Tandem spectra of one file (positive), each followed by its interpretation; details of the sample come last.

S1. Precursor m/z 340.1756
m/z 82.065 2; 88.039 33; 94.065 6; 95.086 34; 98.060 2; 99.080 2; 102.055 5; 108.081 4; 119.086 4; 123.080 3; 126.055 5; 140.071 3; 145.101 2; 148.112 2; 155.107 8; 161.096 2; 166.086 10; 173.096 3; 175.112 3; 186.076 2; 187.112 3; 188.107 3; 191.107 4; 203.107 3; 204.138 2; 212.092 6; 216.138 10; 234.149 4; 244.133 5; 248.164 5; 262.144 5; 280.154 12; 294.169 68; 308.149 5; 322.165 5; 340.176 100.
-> C17H26NO6+; most likely C17H25NO6 as [M+H]+. No structure assigned. Class: Carboxylic acids and derivatives. (p = 0.93). Eluted at 4.4 min.
Fragment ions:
  88.039 C3H6NO2+
  94.065 C6H8N+
  95.086 C7H11+
  102.055 C4H8NO2+
  108.081 C7H10N+
  119.086 C9H11+
  126.055 C6H8NO2+
  140.071 C7H10NO2+
  155.107 C9H15O2+
  166.086 C9H12NO2+
  173.096 C12H13O+
  175.112 C12H15O+
  187.112 C13H15O+
  188.107 C12H14NO+
  191.107 C12H15O2+
  203.107 C13H15O2+
  212.092 C10H14NO4+
  216.138 C14H18NO+
  234.149 C14H20NO2+
  244.133 C15H18NO2+ loss of C2H8O4
  248.164 C15H22NO2+ loss of C2H4O4
  262.144 C15H20NO3+ loss of C2H6O3
  280.154 C15H22NO4+ loss of C2H4O2
  294.169 C16H24NO4+ loss of CH2O2
  308.149 C16H22NO5+ loss of CH4O
  322.165 C17H24NO5+ loss of H2O
  340.176 C17H26NO6+ (precursor)

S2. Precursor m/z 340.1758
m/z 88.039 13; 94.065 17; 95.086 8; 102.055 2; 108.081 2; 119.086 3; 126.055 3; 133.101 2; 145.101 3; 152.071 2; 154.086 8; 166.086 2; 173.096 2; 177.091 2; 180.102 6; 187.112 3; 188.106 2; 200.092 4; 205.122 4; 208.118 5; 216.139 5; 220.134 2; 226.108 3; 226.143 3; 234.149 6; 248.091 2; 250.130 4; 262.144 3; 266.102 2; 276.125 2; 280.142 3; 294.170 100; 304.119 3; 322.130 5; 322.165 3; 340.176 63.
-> C17H26NO6+; most likely C17H25NO6 as [M+H]+. No structure assigned. (p = 0.84). Eluted at 4.2 min.
Fragment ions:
  88.039 C3H6NO2+
  94.065 C6H8N+
  95.086 C7H11+
  154.086 C8H12NO2+
  180.102 C10H14NO2+
  208.118 C8H18NO5+
  216.139 C14H18NO+
  234.149 C14H20NO2+
  294.170 C16H24NO4+ loss of CH2O2
  340.176 C17H26NO6+ (precursor)

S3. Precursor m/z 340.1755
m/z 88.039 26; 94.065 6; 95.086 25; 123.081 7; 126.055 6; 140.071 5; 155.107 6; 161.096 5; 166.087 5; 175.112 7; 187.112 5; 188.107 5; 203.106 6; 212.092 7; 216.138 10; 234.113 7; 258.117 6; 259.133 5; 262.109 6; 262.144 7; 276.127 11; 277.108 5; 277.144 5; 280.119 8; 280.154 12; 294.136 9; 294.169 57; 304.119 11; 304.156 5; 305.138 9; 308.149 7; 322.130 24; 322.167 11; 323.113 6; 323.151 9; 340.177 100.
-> C17H26NO6+; most likely C17H25NO6 as [M+H]+. No structure assigned. (p = 0.84). Eluted at 4.5 min.
Fragment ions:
  88.039 C3H6NO2+
  94.065 C6H8N+
  95.086 C7H11+
  123.081 C8H11O+
  126.055 C6H8NO2+
  140.071 C7H10NO2+
  155.107 C9H15O2+
  161.096 C11H13O+
  166.087 C9H12NO2+
  175.112 C12H15O+
  187.112 C13H15O+
  188.107 C12H14NO+
  203.106 C13H15O2+
  212.092 C10H14NO4+
  216.138 C14H18NO+
  234.113 C13H16NO3+
  259.133 C16H19O3+ loss of CH7NO3
  262.144 C15H20NO3+ loss of C2H6O3
  277.144 C16H21O4+ loss of CH5NO2
  280.119 C14H18NO5+ loss of C3H8O
  280.154 C15H22NO4+ loss of C2H4O2
  294.169 C16H24NO4+ loss of CH2O2
  305.138 C17H21O5+ loss of H2O + NH3
  308.149 C16H22NO5+ loss of CH4O
  340.177 C17H26NO6+ (precursor)

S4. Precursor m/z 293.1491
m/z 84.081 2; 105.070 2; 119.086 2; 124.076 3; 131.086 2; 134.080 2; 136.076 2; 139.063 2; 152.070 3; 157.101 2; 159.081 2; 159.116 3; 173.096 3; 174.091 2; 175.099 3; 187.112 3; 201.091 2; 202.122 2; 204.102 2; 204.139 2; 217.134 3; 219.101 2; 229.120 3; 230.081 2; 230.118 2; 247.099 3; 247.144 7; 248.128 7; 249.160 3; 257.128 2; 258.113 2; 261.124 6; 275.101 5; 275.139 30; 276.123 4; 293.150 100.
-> C15H21N2O4+; most likely C15H20N2O4 as [M+H]+. No structure assigned. (p = 0.75). Eluted at 3.5 min.
Ranked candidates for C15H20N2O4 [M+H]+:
  0.06 Bripiodionen, CC(C)C1OC(=C2C(=O)C(CC(N)=O)N=C2O)C=CC1C
  0.05 Epiderstatin, CC1CC(C)C(O)=NC1=CC(=O)CC1CC(=O)N=C(O)C1
  0.89 none of these
Fragment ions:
  84.081 C5H10N+
  105.070 C8H9+
  119.086 C9H11+
  124.076 C7H10NO+
  131.086 C10H11+
  136.076 C8H10NO+
  152.070 C8H10NO2+
  157.101 C12H13+
  159.081 C11H11O+
  159.116 C12H15+
  173.096 C12H13O+
  174.091 C11H12NO+
  187.112 C13H15O+
  201.091 C13H13O2+ loss of C2H8N2O2
  202.122 C13H16NO+ loss of C2H5NO3
  204.102 C12H14NO2+ loss of C3H7NO2
  204.139 C13H18NO+ loss of C2H3NO3
  217.134 C13H17N2O+ loss of C2H4O3
  219.101 C13H15O3+ loss of C2H6N2O
  230.081 C13H12NO3+ loss of C2H9NO
  230.118 C14H16NO2+ loss of CH5NO2
  247.144 C14H19N2O2+ loss of CH2O2
  248.128 C14H18NO3+ loss of CH3NO
  249.160 C14H21N2O2+ loss of CO2
  258.113 C15H16NO3+ loss of H2O + NH3
  261.124 C14H17N2O3+ loss of CH4O
  275.139 C15H19N2O3+ loss of H2O
  276.123 C15H18NO4+ loss of NH3
  293.150 C15H21N2O4+ (precursor)

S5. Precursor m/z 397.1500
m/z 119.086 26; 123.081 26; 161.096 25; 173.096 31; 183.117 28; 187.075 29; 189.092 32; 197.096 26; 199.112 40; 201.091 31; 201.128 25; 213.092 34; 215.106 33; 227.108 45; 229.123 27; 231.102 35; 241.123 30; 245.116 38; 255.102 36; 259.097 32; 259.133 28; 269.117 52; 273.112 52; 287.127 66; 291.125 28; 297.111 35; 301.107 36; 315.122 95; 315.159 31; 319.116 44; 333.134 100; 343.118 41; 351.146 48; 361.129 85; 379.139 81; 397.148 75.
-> C19H25O9+; most likely C19H24O9 as [M+H]+. No structure assigned. (p = 0.95). Eluted at 4.1 min.
Fragment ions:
  119.086 C9H11+
  123.081 C8H11O+
  161.096 C11H13O+
  173.096 C12H13O+
  183.117 C14H15+
  187.075 C12H11O2+
  189.092 C12H13O2+
  197.096 C14H13O+
  199.112 C14H15O+
  201.091 C13H13O2+
  201.128 C14H17O+
  213.092 C14H13O2+
  215.106 C14H15O2+
  229.123 C15H17O2+
  231.102 C14H15O3+
  241.123 C16H17O2+
  255.102 C16H15O3+
  259.097 C15H15O4+
  259.133 C16H19O3+
  269.117 C17H17O3+
  273.112 C16H17O4+
  287.127 C17H19O4+
  297.111 C18H17O4+
  301.107 C17H17O5+ loss of C2H8O4
  315.122 C18H19O5+ loss of CH6O4
  333.134 C18H21O6+ loss of CH2O2 + H2O
  343.118 C19H19O6+ loss of 3 H2O
  361.129 C19H21O7+ loss of 2 H2O
  379.139 C19H23O8+ loss of H2O
  397.148 C19H25O9+ (precursor)

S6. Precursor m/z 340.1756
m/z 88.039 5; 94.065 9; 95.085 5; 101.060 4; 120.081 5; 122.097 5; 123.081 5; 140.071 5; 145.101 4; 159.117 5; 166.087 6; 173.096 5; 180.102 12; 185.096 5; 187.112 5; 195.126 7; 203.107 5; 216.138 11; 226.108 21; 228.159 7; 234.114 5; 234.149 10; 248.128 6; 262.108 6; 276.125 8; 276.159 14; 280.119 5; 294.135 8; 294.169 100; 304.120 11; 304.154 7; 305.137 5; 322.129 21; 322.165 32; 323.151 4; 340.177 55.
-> C17H26NO6+; most likely C17H25NO6 as [M+H]+. No structure assigned. (p = 0.82). Eluted at 4.1 min.
Fragment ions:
  88.039 C3H6NO2+
  94.065 C6H8N+
  95.085 C7H11+
  101.060 C5H9O2+
  120.081 C8H10N+
  122.097 C8H12N+
  123.081 C8H11O+
  140.071 C7H10NO2+
  159.117 C12H15+
  166.087 C9H12NO2+
  173.096 C12H13O+
  180.102 C10H14NO2+
  185.096 C13H13O+
  187.112 C13H15O+
  203.107 C13H15O2+
  216.138 C14H18NO+
  226.108 C11H16NO4+
  228.159 C12H22NO3+
  234.149 C14H20NO2+
  248.128 C14H18NO3+ loss of C3H8O3
  262.108 C14H16NO4+ loss of C3H10O2
  276.159 C16H22NO3+ loss of CH2O2 + H2O
  294.169 C16H24NO4+ loss of CH2O2
  304.154 C17H22NO4+ loss of 2 H2O
  322.165 C17H24NO5+ loss of H2O
  340.177 C17H26NO6+ (precursor)

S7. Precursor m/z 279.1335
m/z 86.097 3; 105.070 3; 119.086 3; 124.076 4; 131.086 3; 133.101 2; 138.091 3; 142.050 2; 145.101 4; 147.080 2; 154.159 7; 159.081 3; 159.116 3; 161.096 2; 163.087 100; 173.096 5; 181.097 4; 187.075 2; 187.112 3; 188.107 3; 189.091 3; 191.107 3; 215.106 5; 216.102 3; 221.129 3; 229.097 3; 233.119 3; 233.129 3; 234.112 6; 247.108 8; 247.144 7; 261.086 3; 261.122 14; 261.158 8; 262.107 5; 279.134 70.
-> Tentative composition C14H19N2O4+. (p = 0.89). Eluted at 3.5 min.
Fragment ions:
  163.087 C9H11N2O+
  173.096 C12H13O+
  181.097 C9H13N2O2+ loss of C5H6O2
  234.112 C13H16NO3+ loss of CH3NO
  247.108 C13H15N2O3+ loss of CH4O
  261.122 C14H17N2O3+ loss of H2O
  262.107 C14H16NO4+ loss of NH3
  279.134 C14H19N2O4+ (precursor)

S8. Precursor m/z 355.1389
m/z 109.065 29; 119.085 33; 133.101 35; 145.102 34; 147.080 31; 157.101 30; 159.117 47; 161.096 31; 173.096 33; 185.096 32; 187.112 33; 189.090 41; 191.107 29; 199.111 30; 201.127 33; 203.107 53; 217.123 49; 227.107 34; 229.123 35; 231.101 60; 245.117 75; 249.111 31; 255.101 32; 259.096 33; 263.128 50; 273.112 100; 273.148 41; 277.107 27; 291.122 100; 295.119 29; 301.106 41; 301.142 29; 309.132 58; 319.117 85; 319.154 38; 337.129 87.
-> Unknown. Eluted at 4.5 min.

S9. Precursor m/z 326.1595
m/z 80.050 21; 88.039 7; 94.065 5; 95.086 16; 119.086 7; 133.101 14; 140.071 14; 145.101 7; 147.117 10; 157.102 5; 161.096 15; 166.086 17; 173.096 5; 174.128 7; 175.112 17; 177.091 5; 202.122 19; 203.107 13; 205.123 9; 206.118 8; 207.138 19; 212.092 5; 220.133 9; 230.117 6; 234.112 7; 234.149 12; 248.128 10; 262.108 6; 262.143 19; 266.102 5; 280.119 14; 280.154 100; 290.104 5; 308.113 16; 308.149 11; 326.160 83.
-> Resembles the [M+H]+ spectrum of 3-Pyrrolidineacetic acid, 2-carboxy-4-[(1Z,3E,5R)-5-carboxy-1-methyl-1,3-hexadien-1-yl]-, (2S,3S,4S)- (CC(=CC=CC(C)C(=O)O)C1CNC(C(=O)O)C1CC(=O)O, m/z 312.1442); the precursor differs by +CH2. So [M+H]+ of C16H23NO6. Probably one more CH2 (methylated form or homolog); the site is not known. The link is tentative. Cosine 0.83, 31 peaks. Eluted at 4.1 min.
Fragment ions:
  80.050 C5H6N+
  88.039 C3H6NO2+
  94.065 C6H8N+
  95.086 C7H11+
  119.086 C9H11+
  140.071 C7H10NO2+
  147.117 C11H15+
  157.102 C12H13+
  161.096 C11H13O+
  166.086 C9H12NO2+
  173.096 C12H13O+
  174.128 C12H16N+
  175.112 C12H15O+
  177.091 C11H13O2+
  202.122 C13H16NO+
  203.107 C13H15O2+
  205.123 C13H17O2+
  206.118 C12H16NO2+
  207.138 C13H19O2+
  212.092 C10H14NO4+
  220.133 C13H18NO2+
  230.117 C14H16NO2+ loss of C2H8O4
  234.149 C14H20NO2+ loss of C2H4O4
  248.128 C14H18NO3+ loss of C2H6O3
  262.143 C15H20NO3+ loss of CH2O2 + H2O
  280.154 C15H22NO4+ loss of CH2O2
  308.149 C16H22NO5+ loss of H2O
  326.160 C16H24NO6+ (precursor)

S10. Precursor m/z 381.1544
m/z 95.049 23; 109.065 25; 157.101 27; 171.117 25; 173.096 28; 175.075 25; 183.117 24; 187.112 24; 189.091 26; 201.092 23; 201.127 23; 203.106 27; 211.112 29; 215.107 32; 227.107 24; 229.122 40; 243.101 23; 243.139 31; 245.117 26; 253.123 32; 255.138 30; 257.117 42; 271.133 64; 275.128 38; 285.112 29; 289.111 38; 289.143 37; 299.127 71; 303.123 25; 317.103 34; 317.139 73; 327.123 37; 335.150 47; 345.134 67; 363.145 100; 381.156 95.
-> C19H25O8+; most likely C19H24O8 as [M+H]+. No structure assigned. (p = 0.94). Eluted at 4.5 min.
Fragment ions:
  95.049 C6H7O+
  109.065 C7H9O+
  157.101 C12H13+
  171.117 C13H15+
  173.096 C12H13O+
  175.075 C11H11O2+
  183.117 C14H15+
  187.112 C13H15O+
  189.091 C12H13O2+
  201.092 C13H13O2+
  201.127 C14H17O+
  203.106 C13H15O2+
  211.112 C15H15O+
  215.107 C14H15O2+
  227.107 C15H15O2+
  229.122 C15H17O2+
  243.101 C15H15O3+
  243.139 C16H19O2+
  245.117 C15H17O3+
  253.123 C17H17O2+
  255.138 C17H19O2+
  257.117 C16H17O3+
  271.133 C17H19O3+
  275.128 C16H19O4+
  285.112 C17H17O4+ loss of C2H8O4
  289.143 C17H21O4+ loss of C2H4O4
  299.127 C18H19O4+ loss of CH6O4
  303.123 C17H19O5+ loss of C2H6O3
  317.103 C17H17O6+ loss of C2H8O2
  317.139 C18H21O5+ loss of CH2O2 + H2O
  327.123 C19H19O5+ loss of 3 H2O
  335.150 C18H23O6+ loss of CH2O2
  345.134 C19H21O6+ loss of 2 H2O
  363.145 C19H23O7+ loss of H2O
  381.156 C19H25O8+ (precursor)

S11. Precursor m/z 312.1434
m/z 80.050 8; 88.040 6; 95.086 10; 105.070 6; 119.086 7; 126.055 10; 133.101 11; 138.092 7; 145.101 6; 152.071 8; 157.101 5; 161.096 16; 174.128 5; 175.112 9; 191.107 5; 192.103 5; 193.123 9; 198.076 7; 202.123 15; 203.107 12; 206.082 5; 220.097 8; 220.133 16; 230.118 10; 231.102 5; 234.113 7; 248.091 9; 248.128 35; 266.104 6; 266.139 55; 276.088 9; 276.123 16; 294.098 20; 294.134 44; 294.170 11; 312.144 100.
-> C15H22NO6+; most likely C15H21NO6 as [M+H]+. No structure assigned. (p = 0.98). Eluted at 3.5 min.
Ranked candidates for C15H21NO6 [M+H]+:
  0.11 Domoic acid, CC(=CC=CC(C)C(=O)O)C1CNC(C(=O)O)C1CC(=O)O
  0.89 none of these
Fragment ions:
  80.050 C5H6N+
  88.040 C3H6NO2+
  95.086 C7H11+
  105.070 C8H9+
  119.086 C9H11+
  126.055 C6H8NO2+
  138.092 C8H12NO+
  152.071 C8H10NO2+
  157.101 C12H13+
  161.096 C11H13O+
  174.128 C12H16N+
  175.112 C12H15O+
  191.107 C12H15O2+
  192.103 C11H14NO2+
  193.123 C12H17O2+
  198.076 C9H12NO4+
  202.123 C13H16NO+
  203.107 C13H15O2+
  206.082 C11H12NO3+
  220.097 C12H14NO3+ loss of C3H8O3
  220.133 C13H18NO2+ loss of C2H4O4
  230.118 C14H16NO2+ loss of CH6O4
  231.102 C14H15O3+ loss of CH7NO3
  234.113 C13H16NO3+ loss of C2H6O3
  248.091 C13H14NO4+ loss of C2H8O2
  248.128 C14H18NO3+ loss of CH2O2 + H2O
  266.139 C14H20NO4+ loss of CH2O2
  276.123 C15H18NO4+ loss of 2 H2O
  294.134 C15H20NO5+ loss of H2O
  312.144 C15H22NO6+ (precursor)

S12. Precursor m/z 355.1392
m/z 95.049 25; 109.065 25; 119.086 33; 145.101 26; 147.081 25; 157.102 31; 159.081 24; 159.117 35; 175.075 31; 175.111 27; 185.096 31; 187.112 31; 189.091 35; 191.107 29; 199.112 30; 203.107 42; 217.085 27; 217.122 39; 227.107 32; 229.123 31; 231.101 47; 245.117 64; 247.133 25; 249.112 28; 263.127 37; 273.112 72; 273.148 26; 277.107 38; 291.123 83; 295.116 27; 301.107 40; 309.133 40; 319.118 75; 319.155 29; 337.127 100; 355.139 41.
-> C17H23O8+; most likely C17H22O8 as [M+H]+. No structure assigned. (p = 0.95). Eluted at 4.1 min.
Fragment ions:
  95.049 C6H7O+
  109.065 C7H9O+
  119.086 C9H11+
  147.081 C10H11O+
  157.102 C12H13+
  159.081 C11H11O+
  159.117 C12H15+
  175.075 C11H11O2+
  175.111 C12H15O+
  185.096 C13H13O+
  187.112 C13H15O+
  189.091 C12H13O2+
  191.107 C12H15O2+
  199.112 C14H15O+
  203.107 C13H15O2+
  217.085 C13H13O3+
  217.122 C14H17O2+
  227.107 C15H15O2+
  229.123 C15H17O2+
  231.101 C14H15O3+
  245.117 C15H17O3+
  247.133 C15H19O3+
  249.112 C14H17O4+
  263.127 C15H19O4+ loss of C2H4O4
  273.112 C16H17O4+ loss of CH6O4
  277.107 C15H17O5+ loss of C2H6O3
  291.123 C16H19O5+ loss of CH2O2 + H2O
  301.107 C17H17O5+ loss of 3 H2O
  309.133 C16H21O6+ loss of CH2O2
  319.118 C17H19O6+ loss of 2 H2O
  337.127 C17H21O7+ loss of H2O
  355.139 C17H23O8+ (precursor)

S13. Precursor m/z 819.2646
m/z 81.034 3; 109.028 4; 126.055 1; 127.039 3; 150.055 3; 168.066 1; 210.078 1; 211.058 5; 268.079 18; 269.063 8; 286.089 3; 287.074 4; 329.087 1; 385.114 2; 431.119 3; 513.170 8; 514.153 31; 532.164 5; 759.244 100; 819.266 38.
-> No annotation. Eluted at 3.9 min.

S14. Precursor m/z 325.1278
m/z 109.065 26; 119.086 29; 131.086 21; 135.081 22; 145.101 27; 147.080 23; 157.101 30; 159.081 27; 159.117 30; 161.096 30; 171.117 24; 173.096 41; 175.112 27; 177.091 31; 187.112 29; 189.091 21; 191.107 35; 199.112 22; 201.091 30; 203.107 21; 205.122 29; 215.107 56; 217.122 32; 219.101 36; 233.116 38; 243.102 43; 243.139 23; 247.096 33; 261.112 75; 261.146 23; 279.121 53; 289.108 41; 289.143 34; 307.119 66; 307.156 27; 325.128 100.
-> C16H21O7+; most likely C16H20O7 as [M+H]+. No structure assigned. (p = 0.85). Eluted at 4.4 min.
Fragment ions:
  109.065 C7H9O+
  119.086 C9H11+
  131.086 C10H11+
  135.081 C9H11O+
  147.080 C10H11O+
  157.101 C12H13+
  159.081 C11H11O+
  159.117 C12H15+
  161.096 C11H13O+
  171.117 C13H15+
  173.096 C12H13O+
  175.112 C12H15O+
  177.091 C11H13O2+
  187.112 C13H15O+
  189.091 C12H13O2+
  191.107 C12H15O2+
  199.112 C14H15O+
  201.091 C13H13O2+
  203.107 C13H15O2+
  205.122 C13H17O2+
  215.107 C14H15O2+
  217.122 C14H17O2+
  219.101 C13H15O3+
  243.102 C15H15O3+ loss of CH6O4
  247.096 C14H15O4+ loss of C2H6O3
  261.112 C15H17O4+ loss of CH2O2 + H2O
  289.108 C16H17O5+ loss of 2 H2O
  307.119 C16H19O6+ loss of H2O
  325.128 C16H21O7+ (precursor)

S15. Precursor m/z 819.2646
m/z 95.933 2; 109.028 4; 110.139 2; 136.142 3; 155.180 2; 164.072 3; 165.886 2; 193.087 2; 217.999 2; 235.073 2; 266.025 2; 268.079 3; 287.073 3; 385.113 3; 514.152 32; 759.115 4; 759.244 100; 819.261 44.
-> Not annotated. Eluted at 4.0 min.

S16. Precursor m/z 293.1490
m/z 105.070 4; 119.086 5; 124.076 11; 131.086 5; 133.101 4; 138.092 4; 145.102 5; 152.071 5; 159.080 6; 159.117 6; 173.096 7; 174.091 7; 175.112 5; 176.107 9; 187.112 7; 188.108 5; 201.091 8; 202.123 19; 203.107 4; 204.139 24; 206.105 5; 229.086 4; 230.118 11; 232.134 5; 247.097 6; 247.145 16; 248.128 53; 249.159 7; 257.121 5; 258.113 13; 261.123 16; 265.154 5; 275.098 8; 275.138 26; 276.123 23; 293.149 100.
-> Ion formula C15H21N2O4+; adduct and structure open. (p = 0.99). Eluted at 3.7 min.
Fragment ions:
  105.070 C8H9+
  119.086 C9H11+
  124.076 C7H10NO+
  131.086 C10H11+
  138.092 C8H12NO+
  152.071 C8H10NO2+
  159.080 C11H11O+
  159.117 C12H15+
  173.096 C12H13O+
  174.091 C11H12NO+
  175.112 C12H15O+
  176.107 C11H14NO+
  187.112 C13H15O+
  188.108 C12H14NO+
  201.091 C13H13O2+ loss of C2H8N2O2
  202.123 C13H16NO+ loss of C2H5NO3
  203.107 C13H15O2+ loss of C2H6N2O2
  204.139 C13H18NO+ loss of C2H3NO3
  229.086 C14H13O3+ loss of CH8N2O
  230.118 C14H16NO2+ loss of CH5NO2
  232.134 C14H18NO2+ loss of CH3NO2
  247.097 C14H15O4+ loss of CH6N2
  248.128 C14H18NO3+ loss of CH3NO
  249.159 C14H21N2O2+ loss of CO2
  258.113 C15H16NO3+ loss of H2O + NH3
  261.123 C14H17N2O3+ loss of CH4O
  265.154 C14H21N2O3+ loss of CO
  276.123 C15H18NO4+ loss of NH3
  293.149 C15H21N2O4+ (precursor)

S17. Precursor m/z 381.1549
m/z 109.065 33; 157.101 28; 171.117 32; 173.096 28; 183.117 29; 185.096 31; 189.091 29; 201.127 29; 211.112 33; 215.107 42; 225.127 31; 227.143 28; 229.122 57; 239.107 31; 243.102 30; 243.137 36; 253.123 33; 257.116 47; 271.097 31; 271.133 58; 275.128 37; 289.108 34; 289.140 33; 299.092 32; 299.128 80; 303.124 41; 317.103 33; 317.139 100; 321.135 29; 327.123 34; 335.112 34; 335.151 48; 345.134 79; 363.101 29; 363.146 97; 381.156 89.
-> C19H25O8+; most likely C19H24O8 as [M+H]+. No structure assigned. (p = 0.96). Eluted at 4.4 min.
Fragment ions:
  109.065 C7H9O+
  157.101 C12H13+
  171.117 C13H15+
  173.096 C12H13O+
  183.117 C14H15+
  185.096 C13H13O+
  189.091 C12H13O2+
  201.127 C14H17O+
  211.112 C15H15O+
  215.107 C14H15O2+
  225.127 C16H17O+
  227.143 C16H19O+
  229.122 C15H17O2+
  239.107 C16H15O2+
  243.102 C15H15O3+
  243.137 C16H19O2+
  253.123 C17H17O2+
  257.116 C16H17O3+
  271.097 C16H15O4+
  271.133 C17H19O3+
  275.128 C16H19O4+
  289.108 C16H17O5+ loss of C3H8O3
  299.092 C17H15O5+ loss of C2H10O3
  299.128 C18H19O4+ loss of CH6O4
  303.124 C17H19O5+ loss of C2H6O3
  317.103 C17H17O6+ loss of C2H8O2
  317.139 C18H21O5+ loss of CH2O2 + H2O
  327.123 C19H19O5+ loss of 3 H2O
  335.112 C17H19O7+ loss of C2H6O
  345.134 C19H21O6+ loss of 2 H2O
  381.156 C19H25O8+ (precursor)

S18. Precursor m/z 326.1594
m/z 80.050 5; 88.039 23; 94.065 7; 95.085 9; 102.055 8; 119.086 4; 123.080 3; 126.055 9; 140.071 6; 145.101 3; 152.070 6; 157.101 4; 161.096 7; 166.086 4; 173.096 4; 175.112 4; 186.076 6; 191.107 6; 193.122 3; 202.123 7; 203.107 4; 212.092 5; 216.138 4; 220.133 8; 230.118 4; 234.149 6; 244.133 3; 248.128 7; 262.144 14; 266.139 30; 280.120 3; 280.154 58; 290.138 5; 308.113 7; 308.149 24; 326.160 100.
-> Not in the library, but it fragments like 3-Pyrrolidineacetic acid, 2-carboxy-4-[(1Z,3E,5R)-5-carboxy-1-methyl-1,3-hexadien-1-yl]-, (2S,3S,4S)- (CC(=CC=CC(C)C(=O)O)C1CNC(C(=O)O)C1CC(=O)O) offset by +14.0157 = +CH2. That gives C16H23NO6 ([M+H]+). The formula is firmer than the structure. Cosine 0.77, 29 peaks. Eluted at 3.5 min.
Fragment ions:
  80.050 C5H6N+
  88.039 C3H6NO2+
  94.065 C6H8N+
  95.085 C7H11+
  102.055 C4H8NO2+
  119.086 C9H11+
  126.055 C6H8NO2+
  140.071 C7H10NO2+
  152.070 C8H10NO2+
  157.101 C12H13+
  161.096 C11H13O+
  166.086 C9H12NO2+
  173.096 C12H13O+
  175.112 C12H15O+
  186.076 C8H12NO4+
  191.107 C12H15O2+
  193.122 C12H17O2+
  202.123 C13H16NO+
  203.107 C13H15O2+
  212.092 C10H14NO4+
  216.138 C14H18NO+
  220.133 C13H18NO2+
  230.118 C14H16NO2+ loss of C2H8O4
  234.149 C14H20NO2+ loss of C2H4O4
  244.133 C15H18NO2+ loss of CH6O4
  248.128 C14H18NO3+ loss of C2H6O3
  262.144 C15H20NO3+ loss of CH2O2 + H2O
  266.139 C14H20NO4+ loss of C2H4O2
  280.154 C15H22NO4+ loss of CH2O2
  290.138 C16H20NO4+ loss of 2 H2O
  308.149 C16H22NO5+ loss of H2O
  326.160 C16H24NO6+ (precursor)

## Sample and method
Source given for the study: environmental samples
MS platform: Q Exactive
Extract: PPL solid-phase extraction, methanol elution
Material: seawater dissolved organic matter
Latitude and longitude as deposited: 34.85 N, 121.54 W
Method: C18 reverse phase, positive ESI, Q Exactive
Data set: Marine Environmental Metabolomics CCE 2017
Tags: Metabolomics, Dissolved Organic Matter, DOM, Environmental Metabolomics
